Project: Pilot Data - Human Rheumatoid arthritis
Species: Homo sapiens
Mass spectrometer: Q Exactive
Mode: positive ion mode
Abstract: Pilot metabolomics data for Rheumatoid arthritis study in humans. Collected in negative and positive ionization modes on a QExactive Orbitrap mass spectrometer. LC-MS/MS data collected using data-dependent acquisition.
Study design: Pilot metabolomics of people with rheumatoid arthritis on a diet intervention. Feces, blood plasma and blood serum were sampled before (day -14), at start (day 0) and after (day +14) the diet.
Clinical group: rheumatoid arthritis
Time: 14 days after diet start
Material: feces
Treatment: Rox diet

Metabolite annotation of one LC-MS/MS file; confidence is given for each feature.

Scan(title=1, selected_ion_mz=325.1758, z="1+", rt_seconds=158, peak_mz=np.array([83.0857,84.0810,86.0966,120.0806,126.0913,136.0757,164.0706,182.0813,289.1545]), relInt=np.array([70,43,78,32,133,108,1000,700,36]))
Best ion formula, uncertain: C16H25N2O5+. This ion alone may not settle the call. (p = 0.85).
Peaks:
  182.0813: C9H12NO3+ (loss of C7H13NO2)
  164.0706: C9H10NO2+ (loss of C7H15NO3)
  136.0757: C8H10NO+ (loss of C8H15NO4)
  126.0913: C7H12NO+ (loss of C9H13NO4)
  86.0966: C5H12N+
  84.0810: C5H10N+
  83.0857: C6H11+

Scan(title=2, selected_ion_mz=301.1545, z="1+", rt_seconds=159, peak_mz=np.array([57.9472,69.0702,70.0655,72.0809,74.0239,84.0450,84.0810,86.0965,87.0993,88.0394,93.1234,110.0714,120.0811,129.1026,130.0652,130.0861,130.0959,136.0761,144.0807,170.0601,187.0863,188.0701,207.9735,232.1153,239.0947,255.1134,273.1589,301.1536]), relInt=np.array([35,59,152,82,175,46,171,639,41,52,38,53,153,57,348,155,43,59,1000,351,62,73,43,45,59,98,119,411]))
The ion is C17H21N2O3+. (p = 0.99).
Peaks:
  301.1536: C17H21N2O3+ (precursor)
  273.1589: C16H21N2O2+ (loss of CO)
  255.1134: C15H15N2O2+ (loss of C2H6O)
  188.0701: C11H10NO2+ (loss of C6H11NO)
  187.0863: C11H11N2O+ (loss of C6H10O2)
  170.0601: C11H8NO+ (loss of C6H13NO2)
  144.0807: C10H10N+ (loss of C7H11NO3)
  136.0761: C8H10NO+ (loss of C9H11NO2)
  130.0861: C6H12NO2+ (loss of C11H9NO)
  130.0652: C9H8N+ (loss of C8H13NO3)
  129.1026: C6H13N2O+ (loss of C11H8O2)
  120.0811: C8H10N+ (loss of C9H11NO3)
  88.0394: C3H6NO2+
  86.0965: C5H12N+
  84.0810: C5H10N+
  84.0450: C4H6NO+
  74.0239: C2H4NO2+
  72.0809: C4H10N+
  70.0655: C4H8N+
  69.0702: C5H9+

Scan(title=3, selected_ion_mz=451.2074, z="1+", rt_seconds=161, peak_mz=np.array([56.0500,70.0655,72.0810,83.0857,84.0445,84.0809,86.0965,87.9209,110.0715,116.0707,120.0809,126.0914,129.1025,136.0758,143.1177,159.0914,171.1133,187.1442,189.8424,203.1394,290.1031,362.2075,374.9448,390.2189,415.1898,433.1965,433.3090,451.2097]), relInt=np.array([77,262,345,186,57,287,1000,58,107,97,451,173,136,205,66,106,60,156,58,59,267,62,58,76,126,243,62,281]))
Best ion formula, uncertain: C22H31N2O8+. Class: Carboxylic acids and derivatives. (p = 0.69).
Peaks:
  451.2097: C22H31N2O8+ (precursor)
  433.1965: C22H29N2O7+ (loss of H2O)
  290.1031: C15H16NO5+ (loss of C7H15NO3)
  203.1394: C9H19N2O3+
  187.1442: C9H19N2O2+
  171.1133: C8H15N2O2+
  159.0914: C10H11N2+
  143.1177: C7H15N2O+
  136.0758: C8H10NO+
  129.1025: C6H13N2O+
  126.0914: C7H12NO+
  120.0809: C8H10N+
  116.0707: C5H10NO2+
  86.0965: C5H12N+
  84.0809: C5H10N+
  84.0445: C4H6NO+
  83.0857: C6H11+
  72.0810: C4H10N+
  70.0655: C4H8N+
  56.0500: C3H6N+

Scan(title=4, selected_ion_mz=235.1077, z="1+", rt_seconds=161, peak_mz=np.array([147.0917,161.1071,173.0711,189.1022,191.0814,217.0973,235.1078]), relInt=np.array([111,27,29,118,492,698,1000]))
The ion is C12H15N2O3+. (p = 1.00).
Peaks:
  235.1078: C12H15N2O3+ (precursor)
  217.0973: C12H13N2O2+ (loss of H2O)
  191.0814: C10H11N2O2+ (loss of C2H4O)
  189.1022: C11H13N2O+ (loss of CH2O2)
  173.0711: C10H9N2O+ (loss of C2H6O2)
  147.0917: C9H11N2+ (loss of C3H4O3)

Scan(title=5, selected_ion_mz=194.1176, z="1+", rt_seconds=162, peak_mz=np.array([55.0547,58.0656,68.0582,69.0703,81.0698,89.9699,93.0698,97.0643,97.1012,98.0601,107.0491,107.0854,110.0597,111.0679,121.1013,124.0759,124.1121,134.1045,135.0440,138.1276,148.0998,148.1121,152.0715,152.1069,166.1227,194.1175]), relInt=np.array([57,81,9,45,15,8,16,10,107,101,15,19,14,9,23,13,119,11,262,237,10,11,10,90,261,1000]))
The ion is C11H16NO2+. (p = 0.95).
Peaks:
  194.1175: C11H16NO2+ (precursor)
  166.1227: C10H16NO+ (loss of CO)
  152.1069: C9H14NO+ (loss of C2H2O)
  148.1121: C10H14N+ (loss of CH2O2)
  138.1276: C9H16N+ (loss of C2O2)
  135.0440: C8H7O2+ (loss of C3H9N)
  124.1121: C8H14N+ (loss of C3H2O2)
  124.0759: C7H10NO+ (loss of C4H6O)
  121.1013: C9H13+ (loss of C2H3NO2)
  110.0597: C6H8NO+ (loss of C5H8O)
  107.0854: C8H11+ (loss of C3H5NO2)
  107.0491: C7H7O+ (loss of C4H9NO)
  98.0601: C5H8NO+ (loss of C6H8O)
  97.1012: C7H13+ (loss of C4H3NO2)
  93.0698: C7H9+ (loss of C4H7NO2)
  81.0698: C6H9+ (loss of C5H7NO2)
  69.0703: C5H9+ (loss of C6H7NO2)
  58.0656: C3H8N+ (loss of C8H8O2)
  55.0547: C4H7+ (loss of C7H9NO2)

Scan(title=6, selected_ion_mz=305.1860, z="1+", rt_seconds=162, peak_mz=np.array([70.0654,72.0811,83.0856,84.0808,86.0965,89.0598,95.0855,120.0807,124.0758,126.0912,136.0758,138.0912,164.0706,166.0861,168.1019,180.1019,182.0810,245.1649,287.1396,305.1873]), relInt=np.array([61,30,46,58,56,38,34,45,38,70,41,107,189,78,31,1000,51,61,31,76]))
Best ion formula, uncertain: C17H25N2O3+. This ion alone may not settle the call. (p = 0.82).
Peaks:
  305.1873: C17H25N2O3+ (precursor)
  245.1649: C15H21N2O+ (loss of C2H4O2)
  182.0810: C9H12NO3+ (loss of C8H13N)
  180.1019: C10H14NO2+ (loss of C7H11NO)
  166.0861: C9H12NO2+ (loss of C8H13NO)
  164.0706: C9H10NO2+ (loss of C8H15NO)
  138.0912: C8H12NO+ (loss of C9H13NO2)
  136.0758: C8H10NO+ (loss of C9H15NO2)
  126.0912: C7H12NO+ (loss of C10H13NO2)
  120.0807: C8H10N+ (loss of C9H15NO3)
  86.0965: C5H12N+
  84.0808: C5H10N+
  83.0856: C6H11+
  70.0654: C4H8N+

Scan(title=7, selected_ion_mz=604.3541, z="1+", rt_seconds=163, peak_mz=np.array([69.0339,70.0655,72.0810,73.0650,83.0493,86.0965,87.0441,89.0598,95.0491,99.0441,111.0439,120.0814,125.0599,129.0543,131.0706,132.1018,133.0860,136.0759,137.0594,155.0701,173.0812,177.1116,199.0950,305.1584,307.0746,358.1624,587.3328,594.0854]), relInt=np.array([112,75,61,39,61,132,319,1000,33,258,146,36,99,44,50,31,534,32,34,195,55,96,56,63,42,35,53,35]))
Likely formula C26H50O14 ([M+NH4]+, ion C26H54NO14+). (p = 0.93).
Peaks:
  177.1116: C8H17O4+
  173.0812: C8H13O4+
  155.0701: C8H11O3+
  133.0860: C6H13O3+
  131.0706: C6H11O3+
  129.0543: C6H9O3+
  125.0599: C7H9O2+
  111.0439: C6H7O2+
  99.0441: C5H7O2+
  89.0598: C4H9O2+
  87.0441: C4H7O2+
  83.0493: C5H7O+
  69.0339: C4H5O+

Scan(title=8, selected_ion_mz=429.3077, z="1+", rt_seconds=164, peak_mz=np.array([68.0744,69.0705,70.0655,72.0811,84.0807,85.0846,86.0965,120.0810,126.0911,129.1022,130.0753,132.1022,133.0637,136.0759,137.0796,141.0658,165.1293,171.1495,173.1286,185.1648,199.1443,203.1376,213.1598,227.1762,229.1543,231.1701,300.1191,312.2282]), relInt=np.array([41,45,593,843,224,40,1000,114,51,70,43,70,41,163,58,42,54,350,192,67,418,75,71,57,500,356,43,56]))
Likely formula C21H40N4O5 ([M+H]+, ion C21H41N4O5+). (p = 0.93).
Peaks:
  312.2282: C16H30N3O3+ (loss of C5H11NO2)
  231.1701: C11H23N2O3+ (loss of C10H18N2O2)
  229.1543: C11H21N2O3+
  227.1762: C12H23N2O2+
  213.1598: C11H21N2O2+
  199.1443: C10H19N2O2+
  185.1648: C10H21N2O+
  173.1286: C8H17N2O2+
  171.1495: C9H19N2O+
  141.0658: C6H9N2O2+
  136.0759: C8H10NO+
  132.1022: C6H14NO2+
  129.1022: C6H13N2O+
  126.0911: C7H12NO+
  120.0810: C8H10N+
  86.0965: C5H12N+
  84.0807: C5H10N+
  72.0811: C4H10N+
  70.0655: C4H8N+
  69.0705: C5H9+

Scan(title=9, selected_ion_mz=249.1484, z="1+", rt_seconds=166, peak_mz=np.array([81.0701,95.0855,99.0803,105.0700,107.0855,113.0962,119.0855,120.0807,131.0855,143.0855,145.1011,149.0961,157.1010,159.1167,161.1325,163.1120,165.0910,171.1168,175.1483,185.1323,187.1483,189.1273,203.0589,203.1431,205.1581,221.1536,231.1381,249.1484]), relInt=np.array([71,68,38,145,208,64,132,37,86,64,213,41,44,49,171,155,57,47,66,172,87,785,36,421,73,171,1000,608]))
The ion is C15H21O3+. Class: Prenol lipids. (p = 1.00).
Peaks:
  249.1484: C15H21O3+ (precursor)
  231.1381: C15H19O2+ (loss of H2O)
  221.1536: C14H21O2+ (loss of CO)
  205.1581: C14H21O+ (loss of CO2)
  203.1431: C14H19O+ (loss of CH2O2)
  189.1273: C13H17O+ (loss of C2H4O2)
  187.1483: C14H19+ (loss of CH2O3)
  185.1323: C14H17+ (loss of CH2O2 + H2O)
  175.1483: C13H19+ (loss of C2H2O3)
  171.1168: C13H15+ (loss of C2H6O3)
  165.0910: C10H13O2+ (loss of C5H8O)
  163.1120: C11H15O+ (loss of C4H6O2)
  161.1325: C12H17+ (loss of C3H4O3)
  159.1167: C12H15+ (loss of C3H6O3)
  157.1010: C12H13+ (loss of C3H8O3)
  149.0961: C10H13O+ (loss of C5H8O2)
  145.1011: C11H13+ (loss of C4H8O3)
  143.0855: C11H11+ (loss of C4H10O3)
  131.0855: C10H11+ (loss of C5H10O3)
  119.0855: C9H11+ (loss of C6H10O3)
  113.0962: C7H13O+ (loss of C8H8O2)
  107.0855: C8H11+ (loss of C7H10O3)
  105.0700: C8H9+ (loss of C7H12O3)
  95.0855: C7H11+ (loss of C8H10O3)
  81.0701: C6H9+ (loss of C9H12O3)

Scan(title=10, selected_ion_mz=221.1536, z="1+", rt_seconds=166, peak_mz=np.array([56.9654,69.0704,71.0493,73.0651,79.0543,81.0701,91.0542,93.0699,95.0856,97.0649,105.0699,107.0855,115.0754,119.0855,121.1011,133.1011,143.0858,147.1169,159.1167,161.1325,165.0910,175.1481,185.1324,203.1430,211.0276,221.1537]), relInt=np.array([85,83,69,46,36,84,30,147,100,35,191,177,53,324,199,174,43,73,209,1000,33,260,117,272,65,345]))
The ion is C14H21O2+. (p = 1.00) May be an in-source fragment of 9.
Peaks:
  221.1537: C14H21O2+ (precursor)
  203.1430: C14H19O+ (loss of H2O)
  185.1324: C14H17+ (loss of 2 H2O)
  175.1481: C13H19+ (loss of CH2O2)
  161.1325: C12H17+ (loss of C2H4O2)
  159.1167: C12H15+ (loss of C2H6O2)
  147.1169: C11H15+ (loss of C3H6O2)
  143.0858: C11H11+ (loss of C3H10O2)
  133.1011: C10H13+ (loss of C4H8O2)
  121.1011: C9H13+ (loss of C5H8O2)
  119.0855: C9H11+ (loss of C5H10O2)
  115.0754: C6H11O2+ (loss of C8H10)
  107.0855: C8H11+ (loss of C6H10O2)
  105.0699: C8H9+ (loss of C6H12O2)
  95.0856: C7H11+ (loss of C7H10O2)
  93.0699: C7H9+ (loss of C7H12O2)
  81.0701: C6H9+ (loss of C8H12O2)
  73.0651: C4H9O+ (loss of C10H12O)
  71.0493: C4H7O+ (loss of C10H14O)
  69.0704: C5H9+ (loss of C9H12O2)

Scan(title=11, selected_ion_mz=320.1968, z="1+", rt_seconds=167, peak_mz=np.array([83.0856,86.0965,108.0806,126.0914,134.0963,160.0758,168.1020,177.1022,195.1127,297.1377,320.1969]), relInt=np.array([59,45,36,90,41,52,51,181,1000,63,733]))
Best formula C17H25N3O3 as [M+H]+; not identified further.
Peaks:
  320.1969: C17H26N3O3+ (precursor)
  195.1127: C10H15N2O2+ (loss of C7H11NO)
  177.1022: C10H13N2O+ (loss of C7H13NO2)
  168.1020: C9H14NO2+ (loss of C8H12N2O)
  160.0758: C10H10NO+ (loss of C7H16N2O2)
  134.0963: C9H12N+ (loss of C8H14N2O3)
  126.0914: C7H12NO+ (loss of C10H14N2O2)
  86.0965: C5H12N+
  83.0856: C6H11+

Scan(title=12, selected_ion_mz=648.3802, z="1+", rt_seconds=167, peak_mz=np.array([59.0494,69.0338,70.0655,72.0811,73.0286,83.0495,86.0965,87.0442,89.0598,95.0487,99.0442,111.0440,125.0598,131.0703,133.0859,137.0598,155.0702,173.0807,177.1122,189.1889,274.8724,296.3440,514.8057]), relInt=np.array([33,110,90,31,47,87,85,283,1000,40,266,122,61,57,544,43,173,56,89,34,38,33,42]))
Likely formula C28H54O15 ([M+NH4]+, ion C28H58NO15+). (p = 0.93).
Ranked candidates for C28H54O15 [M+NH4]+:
  OCCOCCOCCOCCOCCOCCOC1COC2C(OCCOCCOCCOCCOCCO)COC12 (in silico): 14%
  other: 86%
Peaks:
  177.1122: C8H17O4+
  173.0807: C8H13O4+
  155.0702: C8H11O3+
  137.0598: C8H9O2+
  133.0859: C6H13O3+
  131.0703: C6H11O3+
  125.0598: C7H9O2+
  111.0440: C6H7O2+
  99.0442: C5H7O2+
  95.0487: C6H7O+
  89.0598: C4H9O2+
  87.0442: C4H7O2+
  83.0495: C5H7O+
  73.0286: C3H5O2+
  69.0338: C4H5O+

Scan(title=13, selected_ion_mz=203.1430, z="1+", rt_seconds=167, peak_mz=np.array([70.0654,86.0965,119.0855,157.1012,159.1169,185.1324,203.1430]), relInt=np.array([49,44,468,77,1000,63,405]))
The ion is C14H19O+. (p = 0.99).
Peaks:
  203.1430: C14H19O+ (precursor)
  185.1324: C14H17+ (loss of H2O)
  159.1169: C12H15+ (loss of C2H4O)
  157.1012: C12H13+ (loss of C2H6O)
  119.0855: C9H11+ (loss of C5H8O)

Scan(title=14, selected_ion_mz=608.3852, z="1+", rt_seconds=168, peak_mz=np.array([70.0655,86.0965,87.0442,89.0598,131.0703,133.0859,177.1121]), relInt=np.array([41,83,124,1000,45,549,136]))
The ion is C26H58NO14+. Class: Organooxygen compounds. (p = 0.99).
Peaks:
  177.1121: C8H17O4+
  133.0859: C6H13O3+
  131.0703: C6H11O3+
  89.0598: C4H9O2+
  87.0442: C4H7O2+

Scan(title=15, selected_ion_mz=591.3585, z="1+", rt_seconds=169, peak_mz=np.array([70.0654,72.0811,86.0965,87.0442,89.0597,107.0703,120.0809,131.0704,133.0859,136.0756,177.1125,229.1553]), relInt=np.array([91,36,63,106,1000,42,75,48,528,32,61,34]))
Best structure, with high confidence: HO-PEG13-OH, OCCOCCOCCOCCOCCOCCOCCOCCOCCOCCOCCOCCOCCO (C26H54O14, [M+H]+). Class: Organooxygen compounds. (p = 0.95).
Ranked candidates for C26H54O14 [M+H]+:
  HO-PEG13-OH, OCCOCCOCCOCCOCCOCCOCCOCCOCCOCCOCCOCCOCCO: 95%
  other: 5%
Peaks:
  177.1125: C8H17O4+ from *CCOCCOCCOCCO
  133.0859: C6H13O3+ from *CCOCCOCCO
  131.0704: C6H11O3+
  107.0703: C4H11O3+ from *OCCOCCO
  89.0597: C4H9O2+ from *CCOCCO
  87.0442: C4H7O2+

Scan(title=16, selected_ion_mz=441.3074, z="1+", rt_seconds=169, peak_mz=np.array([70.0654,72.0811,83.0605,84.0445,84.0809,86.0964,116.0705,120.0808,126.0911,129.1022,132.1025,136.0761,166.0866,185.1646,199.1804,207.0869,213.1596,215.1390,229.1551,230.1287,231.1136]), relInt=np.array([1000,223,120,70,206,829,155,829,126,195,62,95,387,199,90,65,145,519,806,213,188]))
Likely formula C22H40N4O5 ([M+H]+, ion C22H41N4O5+). (p = 0.98).
Peaks:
  231.1136: C13H15N2O2+
  230.1287: C13H16N3O+
  229.1551: C11H21N2O3+
  215.1390: C10H19N2O3+
  213.1596: C11H21N2O2+
  207.0869: C9H11N4O2+
  199.1804: C11H23N2O+
  185.1646: C10H21N2O+
  166.0866: C9H12NO2+
  136.0761: C8H10NO+
  132.1025: C6H14NO2+
  129.1022: C6H13N2O+
  126.0911: C7H12NO+
  120.0808: C8H10N+
  116.0705: C5H10NO2+
  86.0964: C5H12N+
  84.0809: C5H10N+
  84.0445: C4H6NO+
  83.0605: C4H7N2+
  72.0811: C4H10N+
  70.0654: C4H8N+

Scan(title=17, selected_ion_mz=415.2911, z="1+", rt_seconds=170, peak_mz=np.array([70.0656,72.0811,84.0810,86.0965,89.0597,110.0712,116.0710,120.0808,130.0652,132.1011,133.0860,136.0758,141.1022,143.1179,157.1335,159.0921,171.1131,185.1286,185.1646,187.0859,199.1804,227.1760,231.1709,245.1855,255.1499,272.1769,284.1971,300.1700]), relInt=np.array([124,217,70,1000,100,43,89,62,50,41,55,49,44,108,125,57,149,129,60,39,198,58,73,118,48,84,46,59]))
Likely formula C20H38N4O5 ([M+H]+, ion C20H39N4O5+). (p = 0.94).
Peaks:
  284.1971: C14H26N3O3+ (loss of C6H13NO2)
  245.1855: C12H25N2O3+ (loss of C8H14N2O2)
  231.1709: C11H23N2O3+ (loss of C9H16N2O2)
  227.1760: C12H23N2O2+ (loss of C8H16N2O3)
  199.1804: C11H23N2O+
  185.1646: C10H21N2O+
  185.1286: C9H17N2O2+
  171.1131: C8H15N2O2+
  159.0921: C10H11N2+
  157.1335: C8H17N2O+
  143.1179: C7H15N2O+
  141.1022: C7H13N2O+
  136.0758: C8H10NO+
  132.1011: C6H14NO2+
  130.0652: C9H8N+
  120.0808: C8H10N+
  116.0710: C5H10NO2+
  110.0712: C5H8N3+
  86.0965: C5H12N+
  84.0810: C5H10N+
  72.0811: C4H10N+
  70.0656: C4H8N+

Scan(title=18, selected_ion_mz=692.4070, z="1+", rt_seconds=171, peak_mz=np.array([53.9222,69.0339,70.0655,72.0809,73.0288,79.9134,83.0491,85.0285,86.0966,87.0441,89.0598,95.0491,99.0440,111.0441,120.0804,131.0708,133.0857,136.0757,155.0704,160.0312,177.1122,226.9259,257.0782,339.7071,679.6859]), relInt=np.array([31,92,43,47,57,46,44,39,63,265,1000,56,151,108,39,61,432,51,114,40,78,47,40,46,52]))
Likely formula C30H58O16 ([M+NH4]+, ion C30H62NO16+). (p = 0.93).
Peaks:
  177.1122: C8H17O4+
  155.0704: C8H11O3+
  133.0857: C6H13O3+
  131.0708: C6H11O3+
  111.0441: C6H7O2+
  99.0440: C5H7O2+
  95.0491: C6H7O+
  89.0598: C4H9O2+
  87.0441: C4H7O2+
  83.0491: C5H7O+
  73.0288: C3H5O2+
  69.0339: C4H5O+

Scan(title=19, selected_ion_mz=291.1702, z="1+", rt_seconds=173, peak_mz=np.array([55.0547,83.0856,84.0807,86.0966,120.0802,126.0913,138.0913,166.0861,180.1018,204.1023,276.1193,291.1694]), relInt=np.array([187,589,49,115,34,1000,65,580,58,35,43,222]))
Best ion formula, uncertain: C16H23N2O3+. (p = 0.68).
Peaks:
  291.1694: C16H23N2O3+ (precursor)
  180.1018: C10H14NO2+ (loss of C6H9NO)
  166.0861: C9H12NO2+ (loss of C7H11NO)
  138.0913: C8H12NO+ (loss of C8H11NO2)
  126.0913: C7H12NO+ (loss of C9H11NO2)
  86.0966: C5H12N+
  84.0807: C5H10N+
  83.0856: C6H11+
  55.0547: C4H7+

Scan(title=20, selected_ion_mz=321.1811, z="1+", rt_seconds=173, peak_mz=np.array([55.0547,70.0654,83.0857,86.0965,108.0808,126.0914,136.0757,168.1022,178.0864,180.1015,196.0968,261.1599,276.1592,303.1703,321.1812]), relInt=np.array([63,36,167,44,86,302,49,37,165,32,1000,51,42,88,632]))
Best ion formula, uncertain: C17H25N2O4+. (p = 0.81).
Peaks:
  321.1812: C17H25N2O4+ (precursor)
  303.1703: C17H23N2O3+ (loss of H2O)
  276.1592: C16H22NO3+ (loss of CH3NO)
  261.1599: C15H21N2O2+ (loss of C2H4O2)
  196.0968: C10H14NO3+ (loss of C7H11NO)
  178.0864: C10H12NO2+ (loss of C7H13NO2)
  136.0757: C8H10NO+ (loss of C9H15NO3)
  126.0914: C7H12NO+ (loss of C10H13NO3)
  108.0808: C7H10N+
  86.0965: C5H12N+
  83.0857: C6H11+
  55.0547: C4H7+

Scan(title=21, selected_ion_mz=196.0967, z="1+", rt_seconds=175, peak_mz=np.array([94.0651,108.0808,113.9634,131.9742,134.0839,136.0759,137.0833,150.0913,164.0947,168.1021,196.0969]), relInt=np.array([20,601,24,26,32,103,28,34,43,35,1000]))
The ion is C10H14NO3+. (p = 1.00).
Peaks:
  196.0969: C10H14NO3+ (precursor)
  168.1021: C9H14NO2+ (loss of CO)
  150.0913: C9H12NO+ (loss of CH2O2)
  136.0759: C8H10NO+ (loss of C2H4O2)
  108.0808: C7H10N+ (loss of C3H4O3)

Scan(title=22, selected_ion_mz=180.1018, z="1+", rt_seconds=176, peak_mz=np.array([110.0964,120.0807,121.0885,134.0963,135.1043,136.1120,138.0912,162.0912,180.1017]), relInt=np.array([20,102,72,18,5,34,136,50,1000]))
The ion is C10H14NO2+. (p = 0.99).
Peaks:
  180.1017: C10H14NO2+ (precursor)
  162.0912: C10H12NO+ (loss of H2O)
  138.0912: C8H12NO+ (loss of C2H2O)
  136.1120: C9H14N+ (loss of CO2)
  134.0963: C9H12N+ (loss of CH2O2)
  121.0885: C8H11N+•
  120.0807: C8H10N+ (loss of C2H4O2)
  110.0964: C7H12N+ (loss of C3H2O2)
